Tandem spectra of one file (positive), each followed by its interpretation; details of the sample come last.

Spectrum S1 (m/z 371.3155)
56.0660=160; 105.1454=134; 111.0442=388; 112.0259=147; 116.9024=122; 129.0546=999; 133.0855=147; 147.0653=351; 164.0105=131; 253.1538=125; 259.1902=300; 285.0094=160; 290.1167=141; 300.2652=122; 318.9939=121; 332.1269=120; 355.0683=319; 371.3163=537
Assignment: Ion formula C22H43O4+; adduct and structure open. RT = 646 s Energy setting: 21.

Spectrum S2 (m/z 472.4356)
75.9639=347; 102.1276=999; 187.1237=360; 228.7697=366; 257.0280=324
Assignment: No confident match or formula. RT = 647 s Energy setting: 21.

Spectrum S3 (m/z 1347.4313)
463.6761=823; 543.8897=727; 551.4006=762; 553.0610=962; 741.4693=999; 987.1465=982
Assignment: No confident match or formula. RT = 645 s Energy setting: 21.

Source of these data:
Source: Homo sapiens; human cytomegalovirus
MS platform: Thermo Orbitrap Exploris 240
Sample metadata: dose: 100 ug/mL; strain: primary human foreskin fibroblasts (HFF); time: 72 hours post infection; method: positive mode, reversed phase C18; material: cultured primary fibroblast cells; treatment: HCMV infection with phosphonoacetic acid
Title: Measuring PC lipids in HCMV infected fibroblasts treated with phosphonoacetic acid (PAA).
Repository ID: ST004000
